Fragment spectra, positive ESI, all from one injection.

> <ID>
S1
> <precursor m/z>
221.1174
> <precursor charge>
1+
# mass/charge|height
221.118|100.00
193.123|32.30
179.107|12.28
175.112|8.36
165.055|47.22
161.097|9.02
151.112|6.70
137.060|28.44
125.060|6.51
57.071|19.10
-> Composition C13H17O3+; not identified further. Confidence 1.00. Retention time: 25.3 min.
Peak assignments: m/z 221.118 precursor | m/z 193.123 C12H17O2+ | m/z 179.107 C11H15O2+ | m/z 175.112 C12H15O+ | m/z 165.055 C9H9O3+ | m/z 161.097 C11H13O+ | m/z 151.112 C10H15O+ | m/z 137.060 C8H9O2+ | m/z 125.060 C7H9O2+ | m/z 57.071 C4H9+

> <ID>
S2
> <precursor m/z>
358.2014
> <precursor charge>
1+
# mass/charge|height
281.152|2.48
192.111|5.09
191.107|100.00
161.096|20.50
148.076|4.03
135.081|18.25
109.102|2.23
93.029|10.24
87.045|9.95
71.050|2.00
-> Bisphenol A diglycidyl ether, CC(C)(c1ccc(OCC2CO2)cc1)c1ccc(OCC2CO2)cc1 or a close isomer (C21H24O4, [M+NH4]+). Class: Benzene and substituted derivatives. Confidence 0.94. Retention time: 24.1 min.
Peak assignments: m/z 191.107 C12H15O2+ | m/z 161.096 C11H13O+ | m/z 135.081 C9H11O+ | m/z 87.045 C4H7O2+
Structure candidates for C21H24O4 [M+NH4]+, most likely first: Bisphenol A diglycidyl ether, CC(C)(c1ccc(OCC2CO2)cc1)c1ccc(OCC2CO2)cc1 0.44 | none of these 0.56

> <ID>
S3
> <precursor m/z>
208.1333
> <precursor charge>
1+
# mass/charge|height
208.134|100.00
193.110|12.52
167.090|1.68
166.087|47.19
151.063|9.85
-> Composition C12H18NO2+; not identified further. Confidence 0.99. Retention time: 23.4 min.
Peak assignments: m/z 208.134 precursor | m/z 166.087 C9H12NO2+

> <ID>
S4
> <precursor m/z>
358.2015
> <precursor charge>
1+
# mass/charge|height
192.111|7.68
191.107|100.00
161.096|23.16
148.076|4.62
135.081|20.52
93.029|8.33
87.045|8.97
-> Bisphenol A diglycidyl ether, CC(C)(c1ccc(OCC2CO2)cc1)c1ccc(OCC2CO2)cc1 or a close isomer (C21H24O4, [M+NH4]+). Class: Benzene and substituted derivatives. Confidence 0.94. Retention time: 24.1 min.
Peak assignments: m/z 191.107 C12H15O2+ | m/z 161.096 C11H13O+ | m/z 135.081 C9H11O+ | m/z 87.045 C4H7O2+
Structure candidates for C21H24O4 [M+NH4]+, most likely first: Bisphenol A diglycidyl ether, CC(C)(c1ccc(OCC2CO2)cc1)c1ccc(OCC2CO2)cc1 0.44 | none of these 0.56

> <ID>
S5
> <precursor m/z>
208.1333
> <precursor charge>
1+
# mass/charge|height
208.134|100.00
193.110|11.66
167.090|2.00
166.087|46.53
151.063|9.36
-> Composition C12H18NO2+; not identified further. Confidence 0.99. Retention time: 23.4 min.
Peak assignments: m/z 208.134 precursor | m/z 166.087 C9H12NO2+

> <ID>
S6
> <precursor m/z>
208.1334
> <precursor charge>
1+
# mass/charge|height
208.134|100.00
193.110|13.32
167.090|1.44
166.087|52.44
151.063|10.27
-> Composition C12H18NO2+; not identified further. Confidence 0.99. Retention time: 23.3 min.
Peak assignments: m/z 208.134 precursor | m/z 166.087 C9H12NO2+

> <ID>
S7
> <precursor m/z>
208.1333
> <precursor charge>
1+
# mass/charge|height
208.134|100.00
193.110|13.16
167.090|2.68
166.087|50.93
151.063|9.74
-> Composition C12H18NO2+; not identified further. Confidence 0.99. Retention time: 23.2 min.
Peak assignments: m/z 208.134 precursor | m/z 166.087 C9H12NO2+

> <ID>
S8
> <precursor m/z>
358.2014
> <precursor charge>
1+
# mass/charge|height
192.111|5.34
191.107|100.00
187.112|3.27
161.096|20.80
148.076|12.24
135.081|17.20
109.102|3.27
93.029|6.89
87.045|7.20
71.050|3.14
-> Bisphenol A diglycidyl ether, CC(C)(c1ccc(OCC2CO2)cc1)c1ccc(OCC2CO2)cc1 or a close isomer (C21H24O4, [M+NH4]+). Class: Benzene and substituted derivatives. Confidence 0.94. Retention time: 24.2 min.
Peak assignments: m/z 191.107 C12H15O2+ | m/z 161.096 C11H13O+ | m/z 135.081 C9H11O+ | m/z 87.045 C4H7O2+
Structure candidates for C21H24O4 [M+NH4]+, most likely first: Bisphenol A diglycidyl ether, CC(C)(c1ccc(OCC2CO2)cc1)c1ccc(OCC2CO2)cc1 0.39 | CC1(Oc2ccc(C(C)(C)c3ccc(OC4(C)CO4)cc3)cc2)CO1 0.04 | CC(C)(c1ccc(OCC2CO2)cc1)c1ccc(OC2COC2)cc1 0.03 | CC(C)(c1ccc(OCC2CO2)cc1)c1ccc(OC2CCO2)cc1 0.03 | none of these 0.51

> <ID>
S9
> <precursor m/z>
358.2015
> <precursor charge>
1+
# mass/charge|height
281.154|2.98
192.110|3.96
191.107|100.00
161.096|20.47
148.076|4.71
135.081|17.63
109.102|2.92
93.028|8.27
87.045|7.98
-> Bisphenol A diglycidyl ether, CC(C)(c1ccc(OCC2CO2)cc1)c1ccc(OCC2CO2)cc1 or a close isomer (C21H24O4, [M+NH4]+). Class: Benzene and substituted derivatives. Confidence 0.94. Retention time: 24.1 min.
Peak assignments: m/z 191.107 C12H15O2+ | m/z 161.096 C11H13O+ | m/z 135.081 C9H11O+ | m/z 87.045 C4H7O2+
Structure candidates for C21H24O4 [M+NH4]+, most likely first: Bisphenol A diglycidyl ether, CC(C)(c1ccc(OCC2CO2)cc1)c1ccc(OCC2CO2)cc1 0.44 | none of these 0.56

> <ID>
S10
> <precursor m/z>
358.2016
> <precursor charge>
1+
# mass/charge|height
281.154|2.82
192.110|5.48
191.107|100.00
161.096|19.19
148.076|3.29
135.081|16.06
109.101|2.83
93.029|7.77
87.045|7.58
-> Bisphenol A diglycidyl ether, CC(C)(c1ccc(OCC2CO2)cc1)c1ccc(OCC2CO2)cc1 or a close isomer (C21H24O4, [M+NH4]+). Class: Benzene and substituted derivatives. Confidence 0.94. Retention time: 24.1 min.
Peak assignments: m/z 191.107 C12H15O2+ | m/z 161.096 C11H13O+ | m/z 135.081 C9H11O+ | m/z 87.045 C4H7O2+
Structure candidates for C21H24O4 [M+NH4]+, most likely first: Bisphenol A diglycidyl ether, CC(C)(c1ccc(OCC2CO2)cc1)c1ccc(OCC2CO2)cc1 0.44 | none of these 0.56

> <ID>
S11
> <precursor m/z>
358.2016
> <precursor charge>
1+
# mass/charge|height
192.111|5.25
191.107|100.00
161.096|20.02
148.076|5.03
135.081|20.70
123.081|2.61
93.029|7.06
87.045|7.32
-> Bisphenol A diglycidyl ether, CC(C)(c1ccc(OCC2CO2)cc1)c1ccc(OCC2CO2)cc1 or a close isomer (C21H24O4, [M+NH4]+). Class: Benzene and substituted derivatives. Confidence 0.94. Retention time: 24.1 min.
Peak assignments: m/z 191.107 C12H15O2+ | m/z 161.096 C11H13O+ | m/z 135.081 C9H11O+ | m/z 87.045 C4H7O2+
Structure candidates for C21H24O4 [M+NH4]+, most likely first: Bisphenol A diglycidyl ether, CC(C)(c1ccc(OCC2CO2)cc1)c1ccc(OCC2CO2)cc1 0.44 | none of these 0.56

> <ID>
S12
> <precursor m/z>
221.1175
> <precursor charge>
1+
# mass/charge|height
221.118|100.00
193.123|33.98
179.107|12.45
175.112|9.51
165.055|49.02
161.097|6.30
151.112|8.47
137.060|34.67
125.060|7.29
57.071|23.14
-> Composition C13H17O3+; not identified further. Confidence 1.00. Retention time: 25.3 min.
Peak assignments: m/z 221.118 precursor | m/z 193.123 C12H17O2+ | m/z 179.107 C11H15O2+ | m/z 175.112 C12H15O+ | m/z 165.055 C9H9O3+ | m/z 161.097 C11H13O+ | m/z 151.112 C10H15O+ | m/z 137.060 C8H9O2+ | m/z 125.060 C7H9O2+ | m/z 57.071 C4H9+

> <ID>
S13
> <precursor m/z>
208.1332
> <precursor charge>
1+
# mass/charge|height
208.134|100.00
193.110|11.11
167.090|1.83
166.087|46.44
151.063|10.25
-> Composition C12H18NO2+; not identified further. Confidence 0.99. Retention time: 23.2 min.
Peak assignments: m/z 208.134 precursor | m/z 166.087 C9H12NO2+

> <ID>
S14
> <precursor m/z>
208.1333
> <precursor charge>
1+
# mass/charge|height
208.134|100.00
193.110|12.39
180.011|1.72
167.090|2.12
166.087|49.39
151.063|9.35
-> Composition C12H18NO2+; not identified further. Confidence 0.99. Retention time: 23.4 min.
Peak assignments: m/z 208.134 precursor | m/z 166.087 C9H12NO2+

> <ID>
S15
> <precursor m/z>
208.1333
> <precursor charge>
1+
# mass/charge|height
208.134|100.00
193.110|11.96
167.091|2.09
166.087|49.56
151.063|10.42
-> Composition C12H18NO2+; not identified further. Confidence 0.99. Retention time: 23.3 min.
Peak assignments: m/z 208.134 precursor | m/z 166.087 C9H12NO2+

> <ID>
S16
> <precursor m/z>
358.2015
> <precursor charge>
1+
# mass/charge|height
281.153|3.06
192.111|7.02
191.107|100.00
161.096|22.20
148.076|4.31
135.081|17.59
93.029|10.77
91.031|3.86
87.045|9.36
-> Bisphenol A diglycidyl ether, CC(C)(c1ccc(OCC2CO2)cc1)c1ccc(OCC2CO2)cc1 or a close isomer (C21H24O4, [M+NH4]+). Class: Benzene and substituted derivatives. Confidence 0.93. Retention time: 24.0 min.
Peak assignments: m/z 191.107 C12H15O2+ | m/z 161.096 C11H13O+ | m/z 135.081 C9H11O+ | m/z 87.045 C4H7O2+
Structure candidates for C21H24O4 [M+NH4]+, most likely first: Bisphenol A diglycidyl ether, CC(C)(c1ccc(OCC2CO2)cc1)c1ccc(OCC2CO2)cc1 0.44 | none of these 0.56

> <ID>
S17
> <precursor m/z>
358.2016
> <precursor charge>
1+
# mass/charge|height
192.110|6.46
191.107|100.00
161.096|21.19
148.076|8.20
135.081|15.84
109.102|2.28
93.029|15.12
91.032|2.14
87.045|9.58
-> Bisphenol A diglycidyl ether, CC(C)(c1ccc(OCC2CO2)cc1)c1ccc(OCC2CO2)cc1 or a close isomer (C21H24O4, [M+NH4]+). Confidence 0.93. Retention time: 24.1 min.
Peak assignments: m/z 191.107 C12H15O2+ | m/z 161.096 C11H13O+ | m/z 135.081 C9H11O+ | m/z 87.045 C4H7O2+
Structure candidates for C21H24O4 [M+NH4]+, most likely first: Bisphenol A diglycidyl ether, CC(C)(c1ccc(OCC2CO2)cc1)c1ccc(OCC2CO2)cc1 0.44 | none of these 0.56

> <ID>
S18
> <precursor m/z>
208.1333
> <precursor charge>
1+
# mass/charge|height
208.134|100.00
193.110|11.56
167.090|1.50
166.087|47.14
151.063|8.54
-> Composition C12H18NO2+; not identified further. Confidence 0.99. Retention time: 23.3 min.
Peak assignments: m/z 208.134 precursor | m/z 166.087 C9H12NO2+

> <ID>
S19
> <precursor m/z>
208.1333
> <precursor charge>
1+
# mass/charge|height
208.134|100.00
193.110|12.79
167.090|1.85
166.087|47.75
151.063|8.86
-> Composition C12H18NO2+; not identified further. Confidence 0.99. Retention time: 23.3 min.
Peak assignments: m/z 208.134 precursor | m/z 166.087 C9H12NO2+

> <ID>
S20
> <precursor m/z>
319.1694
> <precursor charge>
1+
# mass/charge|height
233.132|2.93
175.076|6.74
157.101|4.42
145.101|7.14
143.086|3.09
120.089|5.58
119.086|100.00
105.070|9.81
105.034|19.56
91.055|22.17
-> Composition C22H23O2+; not identified further. Confidence 0.92. Retention time: 25.1 min.
Peak assignments: m/z 175.076 C11H11O2+ | m/z 157.101 C12H13+ | m/z 145.101 C11H13+ | m/z 119.086 C9H11+ | m/z 105.070 C8H9+ | m/z 105.034 C7H5O+ | m/z 91.055 C7H7+

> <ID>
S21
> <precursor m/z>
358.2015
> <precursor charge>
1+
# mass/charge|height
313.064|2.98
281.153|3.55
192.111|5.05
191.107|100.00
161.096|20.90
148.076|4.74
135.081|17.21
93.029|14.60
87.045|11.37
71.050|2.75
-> Bisphenol A diglycidyl ether, CC(C)(c1ccc(OCC2CO2)cc1)c1ccc(OCC2CO2)cc1 or a close isomer (C21H24O4, [M+NH4]+). Class: Benzene and substituted derivatives. Confidence 0.93. Retention time: 24.0 min.
Peak assignments: m/z 191.107 C12H15O2+ | m/z 161.096 C11H13O+ | m/z 135.081 C9H11O+ | m/z 87.045 C4H7O2+
Structure candidates for C21H24O4 [M+NH4]+, most likely first: Bisphenol A diglycidyl ether, CC(C)(c1ccc(OCC2CO2)cc1)c1ccc(OCC2CO2)cc1 0.44 | none of these 0.56

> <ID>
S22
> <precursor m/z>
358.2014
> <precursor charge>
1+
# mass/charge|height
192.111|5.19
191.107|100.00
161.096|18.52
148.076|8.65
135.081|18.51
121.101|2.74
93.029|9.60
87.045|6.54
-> Bisphenol A diglycidyl ether, CC(C)(c1ccc(OCC2CO2)cc1)c1ccc(OCC2CO2)cc1 or a close isomer (C21H24O4, [M+NH4]+). Class: Benzene and substituted derivatives. Confidence 0.94. Retention time: 24.2 min.
Peak assignments: m/z 191.107 C12H15O2+ | m/z 161.096 C11H13O+ | m/z 135.081 C9H11O+ | m/z 87.045 C4H7O2+
Structure candidates for C21H24O4 [M+NH4]+, most likely first: Bisphenol A diglycidyl ether, CC(C)(c1ccc(OCC2CO2)cc1)c1ccc(OCC2CO2)cc1 0.44 | none of these 0.56

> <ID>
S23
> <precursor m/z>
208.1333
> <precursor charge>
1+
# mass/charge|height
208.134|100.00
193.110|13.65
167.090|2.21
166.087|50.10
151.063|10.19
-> Composition C12H18NO2+; not identified further. Confidence 0.99. Retention time: 23.4 min.
Peak assignments: m/z 208.134 precursor | m/z 166.087 C9H12NO2+

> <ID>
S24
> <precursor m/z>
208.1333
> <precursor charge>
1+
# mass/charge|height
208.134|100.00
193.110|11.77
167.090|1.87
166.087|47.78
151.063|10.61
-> Composition C12H18NO2+; not identified further. Confidence 0.99. Retention time: 23.3 min.
Peak assignments: m/z 208.134 precursor | m/z 166.087 C9H12NO2+

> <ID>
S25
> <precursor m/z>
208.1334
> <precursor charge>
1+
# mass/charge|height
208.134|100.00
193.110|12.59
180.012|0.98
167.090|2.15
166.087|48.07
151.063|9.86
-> Composition C12H18NO2+; not identified further. Confidence 0.99. Retention time: 23.4 min.
Peak assignments: m/z 208.134 precursor | m/z 166.087 C9H12NO2+

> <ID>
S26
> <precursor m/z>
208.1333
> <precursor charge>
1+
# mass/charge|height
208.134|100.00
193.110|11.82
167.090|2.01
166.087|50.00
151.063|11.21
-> Composition C12H18NO2+; not identified further. Confidence 0.99. Retention time: 23.3 min.
Peak assignments: m/z 208.134 precursor | m/z 166.087 C9H12NO2+

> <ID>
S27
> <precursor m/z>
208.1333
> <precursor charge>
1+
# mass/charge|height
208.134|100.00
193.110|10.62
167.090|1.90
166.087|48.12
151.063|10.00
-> Composition C12H18NO2+; not identified further. Confidence 0.99. Retention time: 23.3 min.
Peak assignments: m/z 208.134 precursor | m/z 166.087 C9H12NO2+

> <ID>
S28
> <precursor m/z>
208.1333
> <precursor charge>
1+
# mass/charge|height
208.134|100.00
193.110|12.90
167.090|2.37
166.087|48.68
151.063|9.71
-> Composition C12H18NO2+; not identified further. Confidence 0.99. Retention time: 23.4 min.
Peak assignments: m/z 208.134 precursor | m/z 166.087 C9H12NO2+

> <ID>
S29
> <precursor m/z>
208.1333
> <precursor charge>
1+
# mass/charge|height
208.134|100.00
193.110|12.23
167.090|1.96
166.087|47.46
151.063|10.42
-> Composition C12H18NO2+; not identified further. Confidence 0.99. Retention time: 23.3 min.
Peak assignments: m/z 208.134 precursor | m/z 166.087 C9H12NO2+

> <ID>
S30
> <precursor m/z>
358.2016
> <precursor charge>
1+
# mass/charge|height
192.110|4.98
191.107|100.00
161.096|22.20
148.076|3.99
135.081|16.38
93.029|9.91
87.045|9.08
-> Bisphenol A diglycidyl ether, CC(C)(c1ccc(OCC2CO2)cc1)c1ccc(OCC2CO2)cc1 or a close isomer (C21H24O4, [M+NH4]+). Class: Benzene and substituted derivatives. Confidence 0.94. Retention time: 24.1 min.
Peak assignments: m/z 191.107 C12H15O2+ | m/z 161.096 C11H13O+ | m/z 135.081 C9H11O+ | m/z 87.045 C4H7O2+
Structure candidates for C21H24O4 [M+NH4]+, most likely first: Bisphenol A diglycidyl ether, CC(C)(c1ccc(OCC2CO2)cc1)c1ccc(OCC2CO2)cc1 0.44 | none of these 0.56

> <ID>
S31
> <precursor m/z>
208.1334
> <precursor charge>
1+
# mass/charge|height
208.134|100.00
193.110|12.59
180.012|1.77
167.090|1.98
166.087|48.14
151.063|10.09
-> Composition C12H18NO2+; not identified further. Confidence 0.99. Retention time: 23.4 min.
Peak assignments: m/z 208.134 precursor | m/z 166.087 C9H12NO2+

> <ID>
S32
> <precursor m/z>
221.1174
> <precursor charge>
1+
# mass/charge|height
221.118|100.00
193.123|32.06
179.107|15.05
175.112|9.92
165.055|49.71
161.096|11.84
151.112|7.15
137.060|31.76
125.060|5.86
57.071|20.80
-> Composition C13H17O3+; not identified further. Confidence 1.00. Retention time: 25.2 min.
Peak assignments: m/z 221.118 precursor | m/z 193.123 C12H17O2+ | m/z 179.107 C11H15O2+ | m/z 175.112 C12H15O+ | m/z 165.055 C9H9O3+ | m/z 161.096 C11H13O+ | m/z 151.112 C10H15O+ | m/z 137.060 C8H9O2+ | m/z 125.060 C7H9O2+ | m/z 57.071 C4H9+

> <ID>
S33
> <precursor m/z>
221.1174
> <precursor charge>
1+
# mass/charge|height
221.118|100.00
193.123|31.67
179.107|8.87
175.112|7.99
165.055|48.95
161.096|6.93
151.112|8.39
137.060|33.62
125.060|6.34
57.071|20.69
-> Composition C13H17O3+; not identified further. Confidence 1.00. Retention time: 25.3 min.
Peak assignments: m/z 221.118 precursor | m/z 193.123 C12H17O2+ | m/z 179.107 C11H15O2+ | m/z 175.112 C12H15O+ | m/z 165.055 C9H9O3+ | m/z 161.096 C11H13O+ | m/z 151.112 C10H15O+ | m/z 137.060 C8H9O2+ | m/z 125.060 C7H9O2+ | m/z 57.071 C4H9+

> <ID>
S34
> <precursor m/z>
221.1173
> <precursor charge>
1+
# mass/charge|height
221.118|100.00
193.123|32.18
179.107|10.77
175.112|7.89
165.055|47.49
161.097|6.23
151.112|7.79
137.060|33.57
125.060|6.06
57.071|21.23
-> Composition C13H17O3+; not identified further. Confidence 1.00. Retention time: 25.3 min.
Peak assignments: m/z 221.118 precursor | m/z 193.123 C12H17O2+ | m/z 179.107 C11H15O2+ | m/z 175.112 C12H15O+ | m/z 165.055 C9H9O3+ | m/z 161.097 C11H13O+ | m/z 151.112 C10H15O+ | m/z 137.060 C8H9O2+ | m/z 125.060 C7H9O2+ | m/z 57.071 C4H9+

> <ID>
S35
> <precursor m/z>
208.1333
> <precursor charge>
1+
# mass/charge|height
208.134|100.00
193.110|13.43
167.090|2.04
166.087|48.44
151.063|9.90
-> Composition C12H18NO2+; not identified further. Confidence 0.99. Retention time: 23.3 min.
Peak assignments: m/z 208.134 precursor | m/z 166.087 C9H12NO2+

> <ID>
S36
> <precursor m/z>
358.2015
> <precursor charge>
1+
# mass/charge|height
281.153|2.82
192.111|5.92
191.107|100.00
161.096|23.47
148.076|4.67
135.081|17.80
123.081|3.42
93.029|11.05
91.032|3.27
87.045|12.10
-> Bisphenol A diglycidyl ether, CC(C)(c1ccc(OCC2CO2)cc1)c1ccc(OCC2CO2)cc1 or a close isomer (C21H24O4, [M+NH4]+). Class: Benzene and substituted derivatives. Confidence 0.93. Retention time: 24.1 min.
Peak assignments: m/z 191.107 C12H15O2+ | m/z 161.096 C11H13O+ | m/z 135.081 C9H11O+ | m/z 87.045 C4H7O2+
Structure candidates for C21H24O4 [M+NH4]+, most likely first: Bisphenol A diglycidyl ether, CC(C)(c1ccc(OCC2CO2)cc1)c1ccc(OCC2CO2)cc1 0.44 | none of these 0.56

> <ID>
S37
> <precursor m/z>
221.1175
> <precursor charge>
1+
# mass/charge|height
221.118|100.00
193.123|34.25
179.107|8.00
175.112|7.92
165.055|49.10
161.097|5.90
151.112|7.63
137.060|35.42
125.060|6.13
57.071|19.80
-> Composition C13H17O3+; not identified further. Confidence 1.00. Retention time: 25.3 min.
Peak assignments: m/z 221.118 precursor | m/z 193.123 C12H17O2+ | m/z 179.107 C11H15O2+ | m/z 175.112 C12H15O+ | m/z 165.055 C9H9O3+ | m/z 161.097 C11H13O+ | m/z 151.112 C10H15O+ | m/z 137.060 C8H9O2+ | m/z 125.060 C7H9O2+ | m/z 57.071 C4H9+

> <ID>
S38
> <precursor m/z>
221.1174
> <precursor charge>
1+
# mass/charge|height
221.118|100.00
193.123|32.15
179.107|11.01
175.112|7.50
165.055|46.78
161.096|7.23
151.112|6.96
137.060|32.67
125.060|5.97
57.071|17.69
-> Composition C13H17O3+; not identified further. Confidence 1.00. Retention time: 25.2 min.
Peak assignments: m/z 221.118 precursor | m/z 193.123 C12H17O2+ | m/z 179.107 C11H15O2+ | m/z 175.112 C12H15O+ | m/z 165.055 C9H9O3+ | m/z 161.096 C11H13O+ | m/z 151.112 C10H15O+ | m/z 137.060 C8H9O2+ | m/z 125.060 C7H9O2+ | m/z 57.071 C4H9+

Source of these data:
Source given for the study: environmental samples
This injection: method: hydroxyl derivatization
Project: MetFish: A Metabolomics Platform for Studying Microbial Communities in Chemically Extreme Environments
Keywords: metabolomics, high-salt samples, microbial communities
